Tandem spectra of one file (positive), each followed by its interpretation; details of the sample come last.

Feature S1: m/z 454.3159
[57.0706, 9] C4H9+
[74.0970, 100]
[81.0704, 8] C6H9+
[95.0860, 10] C7H11+
[107.0858, 11] C8H11+
[109.1014, 11] C8H13+
[119.0856, 8] C9H11+
[121.1014, 9]
[123.0805, 8] C8H11O+
[127.1118, 8] C8H15O+
[133.1012, 10]
[159.1167, 8]
[255.1740, 8]
[437.3415, 11]
ID: Ion formula C25H44NO6+; adduct and structure open. Confidence 0.97. RT = 5.9 min

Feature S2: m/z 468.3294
[52.0352, 4]
[57.0706, 4] C4H9+
[74.0970, 34] C4H12N+
[81.0704, 4] C6H9+
[93.0703, 4] C7H9+
[95.0859, 6] C7H11+
[107.0857, 5] C8H11+
[109.1016, 5] C8H13+
[119.0857, 4] C9H11+
[121.1013, 6]
[126.0526, 8] C4H9NNaO2+
[133.1010, 4]
[296.1836, 4] C14H27NNaO4+
[468.3294, 100] C24H47NNaO6+ precursor
ID: Ion formula C24H47NNaO6+; adduct and structure open. This ion alone may not settle the call. Confidence 0.95. RT = 5.9 min

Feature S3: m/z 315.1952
[59.0498, 41] C3H7O+
[95.0859, 25] C7H11+
[131.0856, 28]
[145.1012, 23]
[157.1012, 26]
[195.1169, 35] C15H15+
[211.1481, 40] C16H19+
[251.1792, 48] C19H23+
[269.1897, 82] C19H25O+
[271.2051, 27]
[297.1846, 100] C20H25O2+
[298.1878, 25]
[299.1999, 31]
[315.1952, 52] C20H27O3+ precursor
ID: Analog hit: 9-hydroxy-7-(2-hydroxypropan-2-yl)-1,4a-dimethyl-2,3,4,9,10,10a-hexahydrophenanthrene-1-carboxylic acid | CC(C)(O)c1ccc2c(c1)C(O)CC1C(C)(C(=O)O)CCCC21C | [M+H]+ | delta -18.0106 | -H2O. Ion formula C20H27O3+. The scaffold is a hypothesis. RT = 5.9 min

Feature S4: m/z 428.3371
[57.0705, 9] C4H9+
[74.0970, 100] C4H12N+
[81.0705, 10] C6H9+
[93.0704, 6] C7H9+
[95.0860, 11] C7H11+
[105.0703, 5] C8H9+
[107.0856, 9] C8H11+
[109.1015, 12] C8H13+
[119.0859, 7] C9H11+
[121.1014, 8]
[133.1015, 8]
[135.1170, 8]
[145.1016, 6]
[159.1172, 6]
ID: Ion formula C24H46NO5+; adduct and structure open. This ion alone may not settle the call. Confidence 0.92. RT = 6.0 min

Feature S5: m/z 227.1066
[55.0549, 24] C4H7+
[67.0548, 37] C5H7+
[69.0705, 23] C5H9+
[81.0704, 47] C6H9+
[83.0861, 37]
[95.0860, 100] C7H11+
[109.1015, 54]
[143.0855, 50] C11H11+
[155.0855, 66] C12H11+
[168.0934, 30] C13H12+•
[181.1012, 45] C14H13+
[183.1167, 32] C14H15+
[209.0961, 41] C15H13O+
[227.1068, 63] C15H15O2+ precursor
ID: Ion formula C15H15O2+; adduct and structure open. Confidence 1.00. RT = 6.0 min

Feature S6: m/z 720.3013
[74.0971, 33]
[119.0492, 10] C8H7O+
[131.0494, 11] C9H7O+
[137.0597, 32] C8H9O2+
[147.0441, 100] C9H7O2+
[148.0475, 11]
[151.0389, 9] C8H7O3+
[161.0597, 9] C10H9O2+
[163.0756, 7] C10H11O2+
[175.0753, 8] C11H11O2+
[187.0745, 5]
[189.0909, 6] C12H13O2+
[379.1541, 31] C23H23O5+
[380.1576, 11]
ID: Ion formula C39H46NO12+; adduct and structure open. Confidence 0.99. RT = 6.1 min

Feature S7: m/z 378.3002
[57.0705, 10] C4H9+
[74.0970, 100]
[81.0705, 9] C6H9+
[93.0706, 9] C7H9+
[95.0859, 9] C7H11+
[107.0858, 9] C8H11+
[119.0857, 8] C9H11+
[131.0858, 8]
[137.0598, 12] C8H9O2+
[177.0545, 12] C10H9O3+
[217.1579, 11]
[225.0907, 8]
[307.0963, 8]
[333.1115, 12]
ID: Ion formula C23H40NO3+; adduct and structure open. Confidence 0.97. RT = 6.1 min

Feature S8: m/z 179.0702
[83.0859, 4]
[91.0546, 5] C7H7+
[93.0703, 5] C7H9+
[119.0493, 18] C8H7O+
[121.1013, 7]
[147.0440, 100] C9H7O2+
[148.0474, 11]
[179.0670, 7]
ID: Ion formula C10H11O3+; adduct and structure open. Confidence 1.00. RT = 6.1 min

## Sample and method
Source given for the study: environmental samples
MS platform: Q Exactive HF
Preparation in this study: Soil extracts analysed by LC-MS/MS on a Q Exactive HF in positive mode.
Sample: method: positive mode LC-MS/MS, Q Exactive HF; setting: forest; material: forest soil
Dataset: Tuebingen Forest Soil Meta-Metabolome
Tags: Soil, Meta-Metabolome
